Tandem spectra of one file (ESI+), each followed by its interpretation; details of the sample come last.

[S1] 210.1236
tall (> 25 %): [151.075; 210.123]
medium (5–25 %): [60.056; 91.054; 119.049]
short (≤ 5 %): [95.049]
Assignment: The ion is C10H16N3O2+. Retention 0.6 min.
Fragment ions: 91.054 C7H7+; 119.049 C8H7O+ loss of C2H9N3O; 151.075 C9H11O2+ loss of CH5N3; 210.123 C10H16N3O2+ precursor

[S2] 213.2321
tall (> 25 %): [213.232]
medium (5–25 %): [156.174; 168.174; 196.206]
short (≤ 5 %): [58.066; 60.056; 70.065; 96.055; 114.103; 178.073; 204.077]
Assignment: C13H29N2+; most likely C13H28N2 as [M+H]+. No structure assigned. Class: Organonitrogen compounds. Retention 1.1 min.
Fragment ions: 58.066 C3H8N+; 70.065 C4H8N+; 156.174 C10H22N+ loss of C3H7N; 168.174 C11H22N+ loss of C2H7N; 196.206 C13H26N+ loss of NH3; 213.232 C13H29N2+ precursor
Ranked candidates for C13H28N2 [M+H]+: N'-dec-9-enylpropane-1,3-diamine, C=CCCCCCCCCNCCCN, p=30%; 3-[(3R)-3-methylazecan-1-yl]propan-1-amine, CC1CCCCCCCN(CCCN)C1, p=19%; not listed, p=51%

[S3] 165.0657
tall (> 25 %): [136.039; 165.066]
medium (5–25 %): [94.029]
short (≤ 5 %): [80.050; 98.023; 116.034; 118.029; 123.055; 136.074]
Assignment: The ion is C8H9N2O2+. Retention 0.7 min.
Fragment ions: 94.029 C5H4NO+ loss of C3H5NO; 118.029 C7H4NO+ loss of CH5NO; 136.039 C7H6NO2+ loss of CH3N; 165.066 C8H9N2O2+ precursor

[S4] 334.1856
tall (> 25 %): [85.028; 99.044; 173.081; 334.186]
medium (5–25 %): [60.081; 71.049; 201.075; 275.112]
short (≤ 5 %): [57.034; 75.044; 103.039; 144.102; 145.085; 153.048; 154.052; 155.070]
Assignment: C15H28NO7+; most likely C15H27NO7 as [M+H]+. No structure assigned. Retention 0.5 min.
Fragment ions: 60.081 C3H10N+; 71.049 C4H7O+; 85.028 C4H5O2+; 99.044 C5H7O2+; 144.102 C7H14NO2+; 173.081 C8H13O4+; 201.075 C9H13O5+; 275.112 C12H19O7+ loss of C3H9N; 334.186 C15H28NO7+ precursor

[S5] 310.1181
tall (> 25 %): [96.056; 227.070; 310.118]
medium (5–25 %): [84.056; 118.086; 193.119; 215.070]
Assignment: Tentative composition C17H16N3O3+. Another ion of the same compound would help confirm this. Retention 1.2 min.
Fragment ions: 84.056 C3H6N3+; 96.056 C4H6N3+; 215.070 C13H11O3+ loss of C4H5N3; 227.070 C14H11O3+ loss of C3H5N3; 310.118 C17H16N3O3+ precursor

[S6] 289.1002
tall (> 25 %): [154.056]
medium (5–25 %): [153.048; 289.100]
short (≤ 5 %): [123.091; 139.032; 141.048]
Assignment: Tentative composition C15H17N2O2S+. Retention 0.5 min.
Fragment ions: 153.048 C7H9N2S+; 154.056 C7H10N2S+•; 289.100 C15H17N2O2S+ precursor

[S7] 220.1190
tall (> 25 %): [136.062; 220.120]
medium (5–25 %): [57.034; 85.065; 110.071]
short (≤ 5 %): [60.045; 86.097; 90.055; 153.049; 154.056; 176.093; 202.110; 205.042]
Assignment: The ion is C10H14N5O+. Retention 0.6 min.
Fragment ions: 57.034 C3H5O+; 85.065 C5H9O+; 110.071 C5H8N3+; 136.062 C5H6N5+ loss of C5H8O; 220.120 C10H14N5O+ precursor

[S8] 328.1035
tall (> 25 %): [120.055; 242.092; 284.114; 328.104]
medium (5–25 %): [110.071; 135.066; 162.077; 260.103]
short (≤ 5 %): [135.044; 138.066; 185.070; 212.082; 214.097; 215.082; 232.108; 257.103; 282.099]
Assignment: C15H14N5O4+; most likely C15H13N5O4 as [M+H]+. No structure assigned. Retention 1.0 min.
Fragment ions: 110.071 C5H8N3+; 120.055 C6H6N3+; 135.044 C8H7O2+; 135.066 C6H7N4+; 162.077 C7H8N5+; 212.082 C12H10N3O+; 232.108 C12H14N3O2+ loss of C3N2O2; 242.092 C13H12N3O2+ loss of C2H2N2O2; 257.103 C13H13N4O2+ loss of C2HNO2; 260.103 C13H14N3O3+ loss of C2N2O; 284.114 C14H14N5O2+ loss of CO2; 328.104 C15H14N5O4+ precursor

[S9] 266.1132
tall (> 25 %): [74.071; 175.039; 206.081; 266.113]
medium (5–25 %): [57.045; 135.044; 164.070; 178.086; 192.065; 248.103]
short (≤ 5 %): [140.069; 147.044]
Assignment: C12H16N3O4+; most likely C12H15N3O4 as [M+H]+. No structure assigned. Retention 1.2 min.
Fragment ions: 57.045 C2H5N2+; 135.044 C8H7O2+; 147.044 C9H7O2+; 164.070 C9H10NO2+; 175.039 C10H7O3+ loss of C2H9N3O; 178.086 C10H12NO2+ loss of C2H4N2O2; 192.065 C10H10NO3+ loss of C2H6N2O; 206.081 C11H12NO3+ loss of CH4N2O; 248.103 C12H14N3O3+ loss of H2O; 266.113 C12H16N3O4+ precursor

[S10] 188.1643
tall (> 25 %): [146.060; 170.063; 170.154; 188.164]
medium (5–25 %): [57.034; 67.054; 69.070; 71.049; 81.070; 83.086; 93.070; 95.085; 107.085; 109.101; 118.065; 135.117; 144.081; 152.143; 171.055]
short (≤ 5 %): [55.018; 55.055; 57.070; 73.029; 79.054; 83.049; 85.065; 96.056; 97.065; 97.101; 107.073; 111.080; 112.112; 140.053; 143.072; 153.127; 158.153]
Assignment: The ion is C10H22NO2+. Retention 0.8 min.
Fragment ions: 55.055 C4H7+; 57.034 C3H5O+; 57.070 C4H9+; 67.054 C5H7+; 69.070 C5H9+; 71.049 C4H7O+; 73.029 C3H5O2+; 79.054 C6H7+; 81.070 C6H9+; 83.049 C5H7O+; 83.086 C6H11+; 85.065 C5H9O+; 93.070 C7H9+ loss of C3H13NO2; 95.085 C7H11+ loss of C3H11NO2; 97.065 C6H9O+ loss of C4H13NO; 107.085 C8H11+ loss of C2H11NO2; 109.101 C8H13+ loss of C2H9NO2; 135.117 C10H15+ loss of 2 H2O + NH3; 152.143 C10H18N+ loss of 2 H2O; 153.127 C10H17O+ loss of H2O + NH3; 170.154 C10H20NO+ loss of H2O; 188.164 C10H22NO2+ precursor
Ranked candidates for C10H21NO2 [M+H]+: 10-amino-decanoic acid, NCCCCCCCCCC(=O)O, p=11%; not listed, p=89%

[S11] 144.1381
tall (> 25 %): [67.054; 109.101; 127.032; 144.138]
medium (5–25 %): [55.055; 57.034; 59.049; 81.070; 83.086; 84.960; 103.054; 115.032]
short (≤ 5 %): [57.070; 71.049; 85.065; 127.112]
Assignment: The ion is C8H18NO+. Retention 0.7 min.
Fragment ions: 55.055 C4H7+ loss of C4H11NO; 57.034 C3H5O+ loss of C5H13N; 59.049 C3H7O+ loss of C5H11N; 67.054 C5H7+ loss of C3H11NO; 81.070 C6H9+ loss of C2H9NO; 83.086 C6H11+ loss of C2H7NO; 85.065 C5H9O+ loss of C3H9N; 109.101 C8H13+ loss of H2O + NH3; 144.138 C8H18NO+ precursor

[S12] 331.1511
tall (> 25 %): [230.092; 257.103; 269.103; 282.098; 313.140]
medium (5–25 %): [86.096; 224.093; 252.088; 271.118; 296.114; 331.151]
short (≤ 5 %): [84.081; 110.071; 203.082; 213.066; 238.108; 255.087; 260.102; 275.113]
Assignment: Formula only (level 4): C15H18N6O3, [M+H]+. Retention 0.7 min.
Fragment ions: 86.096 C5H12N+; 224.093 C12H10N5+; 230.092 C12H12N3O2+; 238.108 C13H12N5+ loss of C2H7NO3; 252.088 C13H10N5O+ loss of C2H9NO2; 257.103 C13H13N4O2+ loss of C2H6N2O; 269.103 C14H13N4O2+ loss of CH6N2O; 271.118 C14H15N4O2+ loss of CH4N2O; 282.098 C14H12N5O2+ loss of CH7NO; 296.114 C15H14N5O2+ loss of H2O + NH3; 313.140 C15H17N6O2+ loss of H2O; 331.151 C15H19N6O3+ precursor

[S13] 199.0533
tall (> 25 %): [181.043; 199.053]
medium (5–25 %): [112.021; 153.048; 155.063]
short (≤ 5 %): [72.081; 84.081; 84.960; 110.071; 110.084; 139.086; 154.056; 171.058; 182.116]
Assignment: The ion is C8H11N2O2S+. Retention 0.4 min.
Fragment ions: 112.021 C5H6NS+ loss of C3H5NO2; 139.086 C7H11N2O+ loss of COS; 153.048 C7H9N2S+ loss of CH2O2; 155.063 C7H11N2S+ loss of CO2; 171.058 C7H11N2OS+ loss of CO; 181.043 C8H9N2OS+ loss of H2O; 199.053 C8H11N2O2S+ precursor
Ranked candidates for C8H10N2O2S [M+H]+: 2-(2,6-dimethylpyrimidin-4-yl)sulfanylacetic acid, Cc1cc(SCC(=O)O)nc(C)n1, p=15%; 2-(4,6-dimethylpyrimidin-2-yl)sulfanylacetic acid, Cc1cc(C)nc(SCC(=O)O)n1, p=7%; not listed, p=78%

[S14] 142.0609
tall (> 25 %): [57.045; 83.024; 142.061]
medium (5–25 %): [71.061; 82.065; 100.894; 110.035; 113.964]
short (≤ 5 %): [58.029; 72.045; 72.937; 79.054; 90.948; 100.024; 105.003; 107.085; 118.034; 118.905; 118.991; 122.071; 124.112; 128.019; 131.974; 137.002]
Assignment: C5H8N3O2+; most likely C5H7N3O2 as [M+H]+. No structure assigned. Retention 0.4 min.
Fragment ions: 57.045 C2H5N2+ loss of C3H3NO2; 71.061 C3H7N2+ loss of C2HNO2; 72.045 C3H6NO+ loss of C2H2N2O; 83.024 C3H3N2O+ loss of C2H5NO; 110.035 C4H4N3O+ loss of CH4O; 142.061 C5H8N3O2+ precursor

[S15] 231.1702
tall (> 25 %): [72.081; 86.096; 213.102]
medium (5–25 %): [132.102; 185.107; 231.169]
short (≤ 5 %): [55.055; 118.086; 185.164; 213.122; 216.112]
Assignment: Formula C11H22N2O3, ion [M+H]+. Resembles ValylIsoleucine (CCC(C)C(NC(=O)C(N)C(C)C)C(=O)O) but not peak for peak; possibly an isomer. Retention 0.7 min.
Fragment ions: 55.055 C4H7+; 72.081 C4H10N+; 86.096 C5H12N+; 132.102 C6H14NO2+ loss of C5H9NO; 185.164 C10H21N2O+ loss of CH2O2; 231.169 C11H23N2O3+ precursor

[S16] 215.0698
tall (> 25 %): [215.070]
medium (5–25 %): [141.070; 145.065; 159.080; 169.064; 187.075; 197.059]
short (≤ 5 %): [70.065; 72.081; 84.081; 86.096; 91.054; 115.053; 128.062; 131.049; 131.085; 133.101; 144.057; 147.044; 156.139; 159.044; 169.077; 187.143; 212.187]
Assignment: The ion is C13H11O3+. Retention 0.8 min.
Fragment ions: 91.054 C7H7+; 115.053 C9H7+; 128.062 C10H8+•; 131.085 C10H11+ loss of C3O3; 141.070 C11H9+ loss of C2H2O3; 145.065 C10H9O+ loss of C3H2O2; 147.044 C9H7O2+ loss of C4H4O; 159.080 C11H11O+ loss of C2O2; 169.064 C12H9O+ loss of CH2O2; 187.075 C12H11O2+ loss of CO; 197.059 C13H9O2+ loss of H2O; 215.070 C13H11O3+ precursor

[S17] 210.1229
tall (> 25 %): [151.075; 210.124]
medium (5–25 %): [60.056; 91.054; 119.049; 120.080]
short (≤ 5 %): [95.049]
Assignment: C10H16N3O2+; most likely C10H15N3O2 as [M+H]+. No structure assigned. Class: Phenols. Retention 1.0 min.
Fragment ions: 91.054 C7H7+; 119.049 C8H7O+ loss of C2H9N3O; 120.080 C8H10N+ loss of C2H6N2O2; 151.075 C9H11O2+ loss of CH5N3; 210.124 C10H16N3O2+ precursor
Ranked candidates for C10H15N3O2 [M+H]+: COc1cc(CCNC(=N)N)ccc1O (in silico), p=22%; not listed, p=78%

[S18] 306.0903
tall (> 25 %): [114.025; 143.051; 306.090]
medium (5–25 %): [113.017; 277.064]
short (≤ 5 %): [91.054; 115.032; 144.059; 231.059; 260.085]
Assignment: Level 4: C14H15N3O3S | [M+H]+. Retention 0.7 min.
Fragment ions: 113.017 C4H5N2S+; 277.064 C13H13N2O3S+ loss of CH3N; 306.090 C14H16N3O3S+ precursor

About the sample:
Source given for the study: environmental samples
Instrument: Q Exactive
Study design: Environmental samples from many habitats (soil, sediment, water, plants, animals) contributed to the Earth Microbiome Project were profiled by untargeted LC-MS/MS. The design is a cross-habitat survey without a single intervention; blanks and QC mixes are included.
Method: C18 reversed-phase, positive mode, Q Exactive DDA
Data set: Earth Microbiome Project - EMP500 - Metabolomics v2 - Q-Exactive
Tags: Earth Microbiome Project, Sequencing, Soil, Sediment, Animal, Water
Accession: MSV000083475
